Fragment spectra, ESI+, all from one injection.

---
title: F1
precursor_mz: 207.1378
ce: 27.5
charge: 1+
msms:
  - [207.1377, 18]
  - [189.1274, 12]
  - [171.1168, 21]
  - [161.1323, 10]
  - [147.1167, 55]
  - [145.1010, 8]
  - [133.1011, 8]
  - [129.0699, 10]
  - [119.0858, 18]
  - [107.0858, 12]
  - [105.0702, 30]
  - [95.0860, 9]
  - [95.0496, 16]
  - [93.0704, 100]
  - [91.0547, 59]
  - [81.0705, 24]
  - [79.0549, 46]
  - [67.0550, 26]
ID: Ion formula C13H19O2+; adduct and structure open.
Peak formulas, by exact mass: 207.1377 C13H19O2+ (precursor) | 189.1274 C13H17O+ (loss of H2O) | 171.1168 C13H15+ (loss of 2 H2O) | 161.1323 C12H17+ (loss of CH2O2) | 147.1167 C11H15+ (loss of C2H4O2) | 145.1010 C11H13+ (loss of C2H6O2) | 133.1011 C10H13+ (loss of C3H6O2) | 129.0699 C10H9+ (loss of C3H10O2) | 119.0858 C9H11+ (loss of C4H8O2) | 107.0858 C8H11+ | 105.0702 C8H9+ | 95.0860 C7H11+ | 95.0496 C6H7O+ | 93.0704 C7H9+ | 91.0547 C7H7+ | 81.0705 C6H9+ | 79.0549 C6H7+ | 67.0550 C5H7+

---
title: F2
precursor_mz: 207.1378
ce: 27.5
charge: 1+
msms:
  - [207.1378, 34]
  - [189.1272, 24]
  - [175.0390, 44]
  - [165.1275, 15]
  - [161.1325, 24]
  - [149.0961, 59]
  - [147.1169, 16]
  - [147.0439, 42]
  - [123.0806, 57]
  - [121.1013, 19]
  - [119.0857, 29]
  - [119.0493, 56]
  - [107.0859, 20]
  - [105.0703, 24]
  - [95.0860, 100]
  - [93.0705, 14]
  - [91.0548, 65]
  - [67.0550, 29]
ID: Ion formula C13H19O2+; adduct and structure open.
Peak formulas, by exact mass: 207.1378 C13H19O2+ (precursor) | 189.1272 C13H17O+ (loss of H2O) | 165.1275 C11H17O+ (loss of C2H2O) | 161.1325 C12H17+ (loss of CH2O2) | 149.0961 C10H13O+ (loss of C3H6O) | 147.1169 C11H15+ (loss of C2H4O2) | 123.0806 C8H11O+ (loss of C5H8O) | 121.1013 C9H13+ (loss of C4H6O2) | 119.0857 C9H11+ (loss of C4H8O2) | 119.0493 C8H7O+ (loss of C5H12O) | 107.0859 C8H11+ | 105.0703 C8H9+ | 95.0860 C7H11+ | 93.0705 C7H9+ | 91.0548 C7H7+ | 67.0550 C5H7+

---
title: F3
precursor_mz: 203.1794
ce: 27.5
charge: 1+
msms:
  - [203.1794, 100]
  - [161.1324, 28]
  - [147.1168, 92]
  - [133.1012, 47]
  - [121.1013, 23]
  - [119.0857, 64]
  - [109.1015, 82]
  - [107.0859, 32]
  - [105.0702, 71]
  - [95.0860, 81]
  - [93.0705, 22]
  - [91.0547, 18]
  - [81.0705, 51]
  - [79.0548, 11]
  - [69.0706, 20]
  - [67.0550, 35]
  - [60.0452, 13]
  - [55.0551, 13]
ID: Ion formula C15H23+; adduct and structure open.
Peak formulas, by exact mass: 203.1794 C15H23+ (precursor) | 161.1324 C12H17+ (loss of C3H6) | 147.1168 C11H15+ (loss of C4H8) | 133.1012 C10H13+ (loss of C5H10) | 121.1013 C9H13+ (loss of C6H10) | 119.0857 C9H11+ (loss of C6H12) | 109.1015 C8H13+ (loss of C7H10) | 107.0859 C8H11+ (loss of C7H12) | 105.0702 C8H9+ (loss of C7H14) | 95.0860 C7H11+ | 93.0705 C7H9+ | 91.0547 C7H7+ | 81.0705 C6H9+ | 79.0548 C6H7+ | 69.0706 C5H9+ | 67.0550 C5H7+ | 55.0551 C4H7+

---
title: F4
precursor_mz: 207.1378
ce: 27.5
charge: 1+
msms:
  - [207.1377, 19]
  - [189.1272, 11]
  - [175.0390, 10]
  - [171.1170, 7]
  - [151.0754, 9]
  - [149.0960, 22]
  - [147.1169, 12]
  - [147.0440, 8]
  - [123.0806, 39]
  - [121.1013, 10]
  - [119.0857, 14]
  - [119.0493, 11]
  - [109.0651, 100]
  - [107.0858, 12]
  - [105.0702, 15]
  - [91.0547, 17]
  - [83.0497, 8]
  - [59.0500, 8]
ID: Ion formula C13H19O2+; adduct and structure open.
Peak formulas, by exact mass: 207.1377 C13H19O2+ (precursor) | 189.1272 C13H17O+ (loss of H2O) | 171.1170 C13H15+ (loss of 2 H2O) | 151.0754 C9H11O2+ (loss of C4H8) | 149.0960 C10H13O+ (loss of C3H6O) | 147.1169 C11H15+ (loss of C2H4O2) | 123.0806 C8H11O+ (loss of C5H8O) | 121.1013 C9H13+ (loss of C4H6O2) | 119.0857 C9H11+ (loss of C4H8O2) | 119.0493 C8H7O+ (loss of C5H12O) | 109.0651 C7H9O+ (loss of C6H10O) | 107.0858 C8H11+ | 105.0702 C8H9+ | 91.0547 C7H7+ | 83.0497 C5H7O+ | 59.0500 C3H7O+

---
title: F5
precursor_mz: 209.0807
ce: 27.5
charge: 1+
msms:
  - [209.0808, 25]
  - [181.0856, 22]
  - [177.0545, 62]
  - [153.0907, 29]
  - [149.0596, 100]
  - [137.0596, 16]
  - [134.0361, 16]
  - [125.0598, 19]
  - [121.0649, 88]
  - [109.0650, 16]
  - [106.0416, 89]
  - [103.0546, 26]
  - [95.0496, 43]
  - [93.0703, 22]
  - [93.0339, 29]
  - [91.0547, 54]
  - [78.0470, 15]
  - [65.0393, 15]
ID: Ion formula C11H13O4+; adduct and structure open.
Peak formulas, by exact mass: 209.0808 C11H13O4+ (precursor) | 181.0856 C10H13O3+ (loss of CO) | 177.0545 C10H9O3+ (loss of CH4O) | 153.0907 C9H13O2+ (loss of C2O2) | 149.0596 C9H9O2+ (loss of C2H4O2) | 137.0596 C8H9O2+ (loss of C3H4O2) | 134.0361 C8H6O2+• | 125.0598 C7H9O2+ (loss of C4H4O2) | 121.0649 C8H9O+ (loss of C3H4O3) | 109.0650 C7H9O+ | 106.0416 C7H6O+• | 103.0546 C8H7+ | 95.0496 C6H7O+ | 93.0703 C7H9+ | 93.0339 C6H5O+ | 91.0547 C7H7+ | 78.0470 C6H6+• | 65.0393 C5H5+

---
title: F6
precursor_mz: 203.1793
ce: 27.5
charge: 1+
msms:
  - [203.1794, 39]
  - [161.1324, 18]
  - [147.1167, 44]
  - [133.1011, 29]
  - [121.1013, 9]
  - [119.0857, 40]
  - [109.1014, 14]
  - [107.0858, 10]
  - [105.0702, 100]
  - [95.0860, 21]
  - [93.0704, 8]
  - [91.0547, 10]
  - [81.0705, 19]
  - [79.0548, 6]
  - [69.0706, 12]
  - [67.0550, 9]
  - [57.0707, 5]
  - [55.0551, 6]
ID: Ion formula C15H23+; adduct and structure open.
Peak formulas, by exact mass: 203.1794 C15H23+ (precursor) | 161.1324 C12H17+ (loss of C3H6) | 147.1167 C11H15+ (loss of C4H8) | 133.1011 C10H13+ (loss of C5H10) | 121.1013 C9H13+ (loss of C6H10) | 119.0857 C9H11+ (loss of C6H12) | 109.1014 C8H13+ (loss of C7H10) | 107.0858 C8H11+ (loss of C7H12) | 105.0702 C8H9+ (loss of C7H14) | 95.0860 C7H11+ | 93.0704 C7H9+ | 91.0547 C7H7+ | 81.0705 C6H9+ | 79.0548 C6H7+ | 69.0706 C5H9+ | 67.0550 C5H7+ | 57.0707 C4H9+ | 55.0551 C4H7+

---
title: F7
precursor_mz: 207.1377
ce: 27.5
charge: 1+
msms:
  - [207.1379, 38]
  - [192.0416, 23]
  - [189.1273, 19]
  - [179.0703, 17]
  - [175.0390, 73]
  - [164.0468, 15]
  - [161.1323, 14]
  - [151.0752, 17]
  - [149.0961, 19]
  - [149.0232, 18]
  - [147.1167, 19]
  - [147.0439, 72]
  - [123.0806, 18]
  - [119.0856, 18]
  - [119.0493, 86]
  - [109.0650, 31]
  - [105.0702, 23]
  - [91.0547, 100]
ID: Ion formula C13H19O2+; adduct and structure open.
Peak formulas, by exact mass: 207.1379 C13H19O2+ (precursor) | 189.1273 C13H17O+ (loss of H2O) | 161.1323 C12H17+ (loss of CH2O2) | 151.0752 C9H11O2+ (loss of C4H8) | 149.0961 C10H13O+ (loss of C3H6O) | 147.1167 C11H15+ (loss of C2H4O2) | 123.0806 C8H11O+ (loss of C5H8O) | 119.0856 C9H11+ (loss of C4H8O2) | 119.0493 C8H7O+ (loss of C5H12O) | 109.0650 C7H9O+ (loss of C6H10O) | 105.0702 C8H9+ | 91.0547 C7H7+

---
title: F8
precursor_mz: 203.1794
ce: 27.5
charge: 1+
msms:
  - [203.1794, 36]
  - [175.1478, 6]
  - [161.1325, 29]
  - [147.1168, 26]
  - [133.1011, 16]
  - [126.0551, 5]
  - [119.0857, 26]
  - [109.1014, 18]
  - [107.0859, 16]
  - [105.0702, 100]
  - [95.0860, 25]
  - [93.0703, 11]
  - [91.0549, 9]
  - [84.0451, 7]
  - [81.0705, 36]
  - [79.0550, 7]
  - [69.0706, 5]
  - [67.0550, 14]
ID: Ion formula C15H23+; adduct and structure open.
Peak formulas, by exact mass: 203.1794 C15H23+ (precursor) | 175.1478 C13H19+ (loss of C2H4) | 161.1325 C12H17+ (loss of C3H6) | 147.1168 C11H15+ (loss of C4H8) | 133.1011 C10H13+ (loss of C5H10) | 119.0857 C9H11+ (loss of C6H12) | 109.1014 C8H13+ (loss of C7H10) | 107.0859 C8H11+ (loss of C7H12) | 105.0702 C8H9+ (loss of C7H14) | 95.0860 C7H11+ | 93.0703 C7H9+ | 91.0549 C7H7+ | 81.0705 C6H9+ | 79.0550 C6H7+ | 69.0706 C5H9+ | 67.0550 C5H7+

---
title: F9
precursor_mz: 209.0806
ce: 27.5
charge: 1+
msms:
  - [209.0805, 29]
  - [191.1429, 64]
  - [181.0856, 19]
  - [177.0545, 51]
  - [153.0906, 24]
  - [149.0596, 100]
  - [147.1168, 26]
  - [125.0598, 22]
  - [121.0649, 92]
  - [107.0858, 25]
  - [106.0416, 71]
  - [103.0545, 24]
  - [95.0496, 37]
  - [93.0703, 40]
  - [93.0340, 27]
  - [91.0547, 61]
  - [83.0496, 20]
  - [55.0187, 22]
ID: Ion formula C11H13O4+; adduct and structure open.
Peak formulas, by exact mass: 209.0805 C11H13O4+ (precursor) | 181.0856 C10H13O3+ (loss of CO) | 177.0545 C10H9O3+ (loss of CH4O) | 153.0906 C9H13O2+ (loss of C2O2) | 149.0596 C9H9O2+ (loss of C2H4O2) | 125.0598 C7H9O2+ (loss of C4H4O2) | 121.0649 C8H9O+ (loss of C3H4O3) | 107.0858 C8H11+ | 106.0416 C7H6O+• | 103.0545 C8H7+ | 95.0496 C6H7O+ | 93.0703 C7H9+ | 93.0340 C6H5O+ | 91.0547 C7H7+ | 83.0496 C5H7O+ | 55.0187 C3H3O+

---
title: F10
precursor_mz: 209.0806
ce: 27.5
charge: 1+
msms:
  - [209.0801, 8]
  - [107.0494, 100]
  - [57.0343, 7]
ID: Ion formula C11H13O4+; adduct and structure open.
Peak formulas, by exact mass: 209.0801 C11H13O4+ (precursor) | 107.0494 C7H7O+ | 57.0343 C3H5O+

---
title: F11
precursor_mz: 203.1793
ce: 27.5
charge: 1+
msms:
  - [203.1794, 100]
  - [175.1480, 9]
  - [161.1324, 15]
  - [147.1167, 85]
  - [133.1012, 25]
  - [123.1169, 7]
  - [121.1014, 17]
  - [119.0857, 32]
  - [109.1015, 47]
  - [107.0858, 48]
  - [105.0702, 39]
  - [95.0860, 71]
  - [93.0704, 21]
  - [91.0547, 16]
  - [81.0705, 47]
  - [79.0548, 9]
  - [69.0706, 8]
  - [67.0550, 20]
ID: Ion formula C15H23+; adduct and structure open.
Peak formulas, by exact mass: 203.1794 C15H23+ (precursor) | 175.1480 C13H19+ (loss of C2H4) | 161.1324 C12H17+ (loss of C3H6) | 147.1167 C11H15+ (loss of C4H8) | 133.1012 C10H13+ (loss of C5H10) | 123.1169 C9H15+ (loss of C6H8) | 121.1014 C9H13+ (loss of C6H10) | 119.0857 C9H11+ (loss of C6H12) | 109.1015 C8H13+ (loss of C7H10) | 107.0858 C8H11+ (loss of C7H12) | 105.0702 C8H9+ (loss of C7H14) | 95.0860 C7H11+ | 93.0704 C7H9+ | 91.0547 C7H7+ | 81.0705 C6H9+ | 79.0548 C6H7+ | 69.0706 C5H9+ | 67.0550 C5H7+

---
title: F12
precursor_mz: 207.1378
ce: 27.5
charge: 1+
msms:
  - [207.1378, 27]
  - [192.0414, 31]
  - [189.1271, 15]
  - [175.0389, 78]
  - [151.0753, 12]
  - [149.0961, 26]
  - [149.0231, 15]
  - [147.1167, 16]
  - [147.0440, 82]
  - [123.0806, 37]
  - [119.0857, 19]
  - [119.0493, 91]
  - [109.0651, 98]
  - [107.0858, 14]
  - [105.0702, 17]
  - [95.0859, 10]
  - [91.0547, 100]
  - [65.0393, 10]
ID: Ion formula C13H19O2+; adduct and structure open.
Peak formulas, by exact mass: 207.1378 C13H19O2+ (precursor) | 189.1271 C13H17O+ (loss of H2O) | 151.0753 C9H11O2+ (loss of C4H8) | 149.0961 C10H13O+ (loss of C3H6O) | 147.1167 C11H15+ (loss of C2H4O2) | 123.0806 C8H11O+ (loss of C5H8O) | 119.0857 C9H11+ (loss of C4H8O2) | 119.0493 C8H7O+ (loss of C5H12O) | 109.0651 C7H9O+ (loss of C6H10O) | 107.0858 C8H11+ | 105.0702 C8H9+ | 95.0859 C7H11+ | 91.0547 C7H7+ | 65.0393 C5H5+

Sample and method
Organism listed for the study: Cyperus rotundus
Instrument: Q Exactive
Dataset: Reference metabolome of Cyperus rotundus, several tissues, redundant spectra removed
